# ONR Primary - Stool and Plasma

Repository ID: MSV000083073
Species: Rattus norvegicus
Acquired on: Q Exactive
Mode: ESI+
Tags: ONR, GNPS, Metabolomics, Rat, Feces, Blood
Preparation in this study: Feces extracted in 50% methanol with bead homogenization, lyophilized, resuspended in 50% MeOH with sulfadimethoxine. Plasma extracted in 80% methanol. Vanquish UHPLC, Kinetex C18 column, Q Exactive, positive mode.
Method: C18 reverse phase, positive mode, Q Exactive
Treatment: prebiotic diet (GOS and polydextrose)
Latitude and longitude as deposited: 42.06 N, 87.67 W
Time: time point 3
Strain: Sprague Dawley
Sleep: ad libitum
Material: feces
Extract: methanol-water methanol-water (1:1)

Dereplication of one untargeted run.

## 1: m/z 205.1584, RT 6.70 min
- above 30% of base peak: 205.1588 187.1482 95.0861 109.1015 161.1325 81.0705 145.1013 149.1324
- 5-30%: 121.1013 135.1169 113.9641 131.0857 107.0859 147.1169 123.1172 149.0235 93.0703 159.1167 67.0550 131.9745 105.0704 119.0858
The ion is C14H21O+.
Annotated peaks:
  205.1588: C14H21O+ precursor
  187.1482: C14H19+ (H2O lost)
  161.1325: C12H17+ (C2H4O lost)
  159.1167: C12H15+ (C2H6O lost)
  149.1324: C11H17+ (C3H4O lost)
  147.1169: C11H15+ (C3H6O lost)
  145.1013: C11H13+ (C3H8O lost)
  135.1169: C10H15+ (C4H6O lost)
  131.0857: C10H11+ (C4H10O lost)
  123.1172: C9H15+ (C5H6O lost)
  121.1013: C9H13+ (C5H8O lost)
  119.0858: C9H11+ (C5H10O lost)
  109.1015: C8H13+ (C6H8O lost)
  107.0859: C8H11+ (C6H10O lost)
  105.0704: C8H9+
  95.0861: C7H11+
  93.0703: C7H9+
  81.0705: C6H9+
  67.0550: C5H7+

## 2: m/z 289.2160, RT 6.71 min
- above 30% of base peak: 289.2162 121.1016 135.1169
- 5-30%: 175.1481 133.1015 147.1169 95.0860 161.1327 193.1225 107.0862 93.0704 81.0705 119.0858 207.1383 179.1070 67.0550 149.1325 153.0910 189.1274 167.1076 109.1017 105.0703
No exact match. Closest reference: FA 20:4;O ([M+H-H2O]+ 303.2319), shifted by -14.0157 (-CH2). That gives C19H29O2+. Treat the relationship as a lead only.
Annotated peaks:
  289.2162: C19H29O2+ precursor
  207.1383: C13H19O2+ (C6H10 lost)
  193.1225: C12H17O2+ (C7H12 lost)
  179.1070: C11H15O2+
  175.1481: C13H19+
  167.1076: C10H15O2+
  161.1327: C12H17+
  153.0910: C9H13O2+
  149.1325: C11H17+
  147.1169: C11H15+
  135.1169: C10H15+
  133.1015: C10H13+
  121.1016: C9H13+
  119.0858: C9H11+
  109.1017: C8H13+
  107.0862: C8H11+
  105.0703: C8H9+
  95.0860: C7H11+
  93.0704: C7H9+
  81.0705: C6H9+
  67.0550: C5H7+

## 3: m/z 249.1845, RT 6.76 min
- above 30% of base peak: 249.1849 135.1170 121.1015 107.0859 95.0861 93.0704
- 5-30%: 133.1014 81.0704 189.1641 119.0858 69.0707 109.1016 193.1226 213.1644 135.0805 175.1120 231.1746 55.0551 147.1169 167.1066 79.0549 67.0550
The ion is C16H25O2+.
Annotated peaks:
  249.1849: C16H25O2+ precursor
  231.1746: C16H23O+ (H2O lost)
  213.1644: C16H21+ (2 H2O lost)
  193.1226: C12H17O2+ (C4H8 lost)
  189.1641: C14H21+ (C2H4O2 lost)
  175.1120: C12H15O+ (C4H10O lost)
  167.1066: C10H15O2+ (C6H10 lost)
  147.1169: C11H15+
  135.1170: C10H15+
  135.0805: C9H11O+
  133.1014: C10H13+
  121.1015: C9H13+
  119.0858: C9H11+
  109.1016: C8H13+
  107.0859: C8H11+
  95.0861: C7H11+
  93.0704: C7H9+
  81.0704: C6H9+
  79.0549: C6H7+
  69.0707: C5H9+
  67.0550: C5H7+
  55.0551: C4H7+

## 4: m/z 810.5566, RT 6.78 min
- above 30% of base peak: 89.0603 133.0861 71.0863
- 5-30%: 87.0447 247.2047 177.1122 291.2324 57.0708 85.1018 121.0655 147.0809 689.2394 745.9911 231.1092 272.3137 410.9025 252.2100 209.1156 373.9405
Ion C41H80NO14+, likely [M+NH4]+ of C41H76O14; structure open.
Annotated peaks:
  291.2324: C19H31O2+
  177.1122: C8H17O4+
  147.0809: C10H11O+
  133.0861: C6H13O3+
  121.0655: C8H9O+
  89.0603: C4H9O2+
  87.0447: C4H7O2+
  85.1018: C6H13+
  71.0863: C5H11+
  57.0708: C4H9+
Chance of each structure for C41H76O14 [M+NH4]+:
  0.46 CCCCCCCCCc1ccc(OCCOCCOCCOCCOCCOCCOCCOCCOCCOCCOCCOCCOCCO)cc1
  0.07 CCCCCCC(C)(C)c1ccc(OCCOCCOCCOCCOCCOCCOCCOCCOCCOCCOCCOCCOCCO)cc1
  0.05 CCC(C)CCC(CC)c1ccc(OCCOCCOCCOCCOCCOCCOCCOCCOCCOCCOCCOCCOCCO)cc1
  0.04 CCCCCC(C)(CC)c1ccc(OCCOCCOCCOCCOCCOCCOCCOCCOCCOCCOCCOCCOCCO)cc1
  0.38 other

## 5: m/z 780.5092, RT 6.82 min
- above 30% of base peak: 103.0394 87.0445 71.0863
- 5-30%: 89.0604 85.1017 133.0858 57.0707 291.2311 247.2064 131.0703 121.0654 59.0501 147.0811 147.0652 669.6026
Ion C39H74NO14+, likely [M+NH4]+ of C39H70O14; structure open.
Annotated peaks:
  247.2064: C17H27O+
  147.0811: C10H11O+
  147.0652: C6H11O4+
  133.0858: C6H13O3+
  131.0703: C6H11O3+
  121.0654: C8H9O+
  103.0394: C4H7O3+
  89.0604: C4H9O2+
  87.0445: C4H7O2+
  85.1017: C6H13+
  71.0863: C5H11+
  59.0501: C3H7O+
  57.0707: C4H9+
Chance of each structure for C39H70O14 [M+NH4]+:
  0.43 CCCCCCCCCc1ccc(OCCOCCOCCOCCOCCOCCOCCOCCOCCOCCOCCOCC(=O)O)cc1
  0.06 CCC(C)CCC(CC)c1ccc(OCCOCCOCCOCCOCCOCCOCCOCCOCCOCCOCCOCC(=O)O)cc1
  0.51 other

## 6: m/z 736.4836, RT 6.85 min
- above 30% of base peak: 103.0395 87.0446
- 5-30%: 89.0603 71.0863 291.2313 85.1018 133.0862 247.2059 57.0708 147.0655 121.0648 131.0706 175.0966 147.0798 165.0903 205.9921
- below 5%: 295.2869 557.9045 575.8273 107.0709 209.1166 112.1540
Ion C37H70NO13+, likely [M+NH4]+ of C37H66O13; structure open. Class: Phenol ethers.
Annotated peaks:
  247.2059: C17H27O+
  175.0966: C8H15O4+
  147.0655: C6H11O4+
  133.0862: C6H13O3+
  131.0706: C6H11O3+
  121.0648: C8H9O+
  107.0709: C4H11O3+
  103.0395: C4H7O3+
  89.0603: C4H9O2+
  87.0446: C4H7O2+
  85.1018: C6H13+
  71.0863: C5H11+
  57.0708: C4H9+
Chance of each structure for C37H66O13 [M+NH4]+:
  0.45 CCCCCCCCCc1ccc(OCCOCCOCCOCCOCCOCCOCCOCCOCCOCCOCC(=O)O)cc1
  0.07 CCC(C)CCC(CC)c1ccc(OCCOCCOCCOCCOCCOCCOCCOCCOCCOCCOCC(=O)O)cc1
  0.48 other

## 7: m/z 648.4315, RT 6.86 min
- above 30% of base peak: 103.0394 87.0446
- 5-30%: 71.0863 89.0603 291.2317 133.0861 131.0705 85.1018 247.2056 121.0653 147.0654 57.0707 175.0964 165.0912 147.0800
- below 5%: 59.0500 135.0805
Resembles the [M+NH4]+ spectrum of Nonoxynol-9 (CCCCCCCCCc1ccc(OCCOCCOCCOCCOCCOCCOCCOCCOCCO)cc1, m/z 634.4525); the precursor differs by +O -H2. That gives C33H58O11 ([M+NH4]+). Probably CH2 oxidized to a carbonyl; the site is not known. The formula is firmer than the structure.
Annotated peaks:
  291.2317: C19H31O2+
  247.2056: C17H27O+
  175.0964: C8H15O4+
  165.0912: C10H13O2+
  147.0800: C10H11O+
  147.0654: C6H11O4+
  135.0805: C9H11O+
  133.0861: C6H13O3+
  131.0705: C6H11O3+
  121.0653: C8H9O+
  103.0394: C4H7O3+
  89.0603: C4H9O2+
  87.0446: C4H7O2+
  85.1018: C6H13+
  71.0863: C5H11+
  57.0707: C4H9+

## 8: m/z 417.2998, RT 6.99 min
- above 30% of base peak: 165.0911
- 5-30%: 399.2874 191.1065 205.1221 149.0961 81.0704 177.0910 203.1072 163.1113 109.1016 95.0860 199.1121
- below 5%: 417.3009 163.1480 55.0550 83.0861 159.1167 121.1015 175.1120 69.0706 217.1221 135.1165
The ion is C26H41O4+. Class: Prenol lipids.
Annotated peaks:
  417.3009: C26H41O4+ precursor
  205.1221: C13H17O2+
  203.1072: C13H15O2+
  199.1121: C14H15O+
  191.1065: C12H15O2+
  177.0910: C11H13O2+
  165.0911: C10H13O2+
  163.1480: C12H19+
  163.1113: C11H15O+
  149.0961: C10H13O+
  109.1016: C8H13+
  95.0860: C7H11+
  83.0861: C6H11+
  81.0704: C6H9+
  55.0550: C4H7+

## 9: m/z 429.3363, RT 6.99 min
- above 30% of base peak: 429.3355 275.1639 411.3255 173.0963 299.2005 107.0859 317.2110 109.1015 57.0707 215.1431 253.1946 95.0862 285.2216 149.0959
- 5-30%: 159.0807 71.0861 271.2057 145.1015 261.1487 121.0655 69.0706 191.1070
The ion is C28H45O3+.
Annotated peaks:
  429.3355: C28H45O3+ precursor
  411.3255: C28H43O2+ (H2O lost)
  317.2110: C20H29O3+
  299.2005: C20H27O2+
  285.2216: C20H29O+
  275.1639: C17H23O3+
  271.2057: C19H27O+
  261.1487: C16H21O3+
  215.1431: C15H19O+
  191.1070: C12H15O2+
  173.0963: C12H13O+
  159.0807: C11H11O+
  149.0959: C10H13O+
  145.1015: C11H13+
  121.0655: C8H9O+
  109.1015: C8H13+
  107.0859: C8H11+
  95.0862: C7H11+
  71.0861: C5H11+
  69.0706: C5H9+
  57.0707: C4H9+

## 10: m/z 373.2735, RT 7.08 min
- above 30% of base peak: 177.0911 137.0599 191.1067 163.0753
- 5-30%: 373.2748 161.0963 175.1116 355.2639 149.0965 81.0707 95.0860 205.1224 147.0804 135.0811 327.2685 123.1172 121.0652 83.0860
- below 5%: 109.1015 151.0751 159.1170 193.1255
The ion is C24H37O3+.
Annotated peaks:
  373.2748: C24H37O3+ precursor
  355.2639: C24H35O2+ (H2O lost)
  327.2685: C23H35O+ (CH2O2 lost)
  205.1224: C13H17O2+
  191.1067: C12H15O2+
  177.0911: C11H13O2+
  175.1116: C12H15O+
  163.0753: C10H11O2+
  161.0963: C11H13O+
  159.1170: C12H15+
  151.0751: C9H11O2+
  149.0965: C10H13O+
  147.0804: C10H11O+
  137.0599: C8H9O2+
  135.0811: C9H11O+
  123.1172: C9H15+
  121.0652: C8H9O+
  109.1015: C8H13+
  95.0860: C7H11+
  83.0860: C6H11+
  81.0707: C6H9+

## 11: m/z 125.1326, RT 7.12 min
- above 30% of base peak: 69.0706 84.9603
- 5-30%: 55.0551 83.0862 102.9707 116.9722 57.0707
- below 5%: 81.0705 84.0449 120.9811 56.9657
The ion is C9H17+.
Annotated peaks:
  83.0862: C6H11+ (C3H6 lost)
  81.0705: C6H9+ (C3H8 lost)
  69.0706: C5H9+ (C4H8 lost)
  57.0707: C4H9+ (C5H8 lost)
  55.0551: C4H7+ (C5H10 lost)

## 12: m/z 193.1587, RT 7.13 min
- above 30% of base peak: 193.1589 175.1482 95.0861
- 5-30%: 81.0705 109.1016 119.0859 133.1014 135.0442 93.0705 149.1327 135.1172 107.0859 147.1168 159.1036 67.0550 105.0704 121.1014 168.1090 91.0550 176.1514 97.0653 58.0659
The ion is C13H21O+.
Annotated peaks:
  193.1589: C13H21O+ precursor
  175.1482: C13H19+ (H2O lost)
  149.1327: C11H17+ (C2H4O lost)
  147.1168: C11H15+ (C2H6O lost)
  135.1172: C10H15+ (C3H6O lost)
  133.1014: C10H13+ (C3H8O lost)
  121.1014: C9H13+ (C4H8O lost)
  119.0859: C9H11+ (C4H10O lost)
  109.1016: C8H13+ (C5H8O lost)
  107.0859: C8H11+ (C5H10O lost)
  105.0704: C8H9+ (C5H12O lost)
  97.0653: C6H9O+ (C7H12 lost)
  95.0861: C7H11+ (C6H10O lost)
  93.0705: C7H9+
  91.0550: C7H7+
  81.0705: C6H9+
  67.0550: C5H7+

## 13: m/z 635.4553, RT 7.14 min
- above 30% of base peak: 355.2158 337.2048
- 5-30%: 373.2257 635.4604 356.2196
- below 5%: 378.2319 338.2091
Not annotated.

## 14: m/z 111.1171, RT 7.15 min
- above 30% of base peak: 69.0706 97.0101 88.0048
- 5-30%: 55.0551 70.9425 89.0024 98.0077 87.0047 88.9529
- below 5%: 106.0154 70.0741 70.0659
The ion is C8H15+.
Annotated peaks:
  69.0706: C5H9+ (C3H6 lost)
  55.0551: C4H7+ (C4H8 lost)

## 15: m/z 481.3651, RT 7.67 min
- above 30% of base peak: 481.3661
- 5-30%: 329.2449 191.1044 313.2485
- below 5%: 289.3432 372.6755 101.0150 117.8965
No annotation.

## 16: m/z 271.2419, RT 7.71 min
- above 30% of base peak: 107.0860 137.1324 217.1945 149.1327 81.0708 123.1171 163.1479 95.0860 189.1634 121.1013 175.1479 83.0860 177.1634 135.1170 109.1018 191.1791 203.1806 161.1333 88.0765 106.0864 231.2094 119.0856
The ion is C20H31+.
Annotated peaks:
  203.1806: C15H23+ (C5H8 lost)
  191.1791: C14H23+ (C6H8 lost)
  189.1634: C14H21+ (C6H10 lost)
  177.1634: C13H21+ (C7H10 lost)
  175.1479: C13H19+ (C7H12 lost)
  163.1479: C12H19+
  161.1333: C12H17+
  149.1327: C11H17+
  137.1324: C10H17+
  135.1170: C10H15+
  123.1171: C9H15+
  121.1013: C9H13+
  119.0856: C9H11+
  109.1018: C8H13+
  107.0860: C8H11+
  95.0860: C7H11+
  83.0860: C6H11+
  81.0708: C6H9+

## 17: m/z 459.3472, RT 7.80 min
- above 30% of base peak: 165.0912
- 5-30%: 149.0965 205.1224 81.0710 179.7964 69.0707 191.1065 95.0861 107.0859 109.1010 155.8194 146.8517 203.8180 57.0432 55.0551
The ion is C29H47O4+.
Annotated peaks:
  205.1224: C13H17O2+
  191.1065: C12H15O2+
  165.0912: C10H13O2+
  149.0965: C10H13O+
  109.1010: C8H13+
  107.0859: C8H11+
  95.0861: C7H11+
  81.0710: C6H9+
  69.0707: C5H9+
  55.0551: C4H7+

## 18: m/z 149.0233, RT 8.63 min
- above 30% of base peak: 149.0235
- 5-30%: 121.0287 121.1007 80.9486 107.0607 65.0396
The ion is C8H5O3+.
Annotated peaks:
  149.0235: C8H5O3+ precursor
  121.0287: C7H5O2+ (CO lost)
  65.0396: C5H5+ (C3O3 lost)
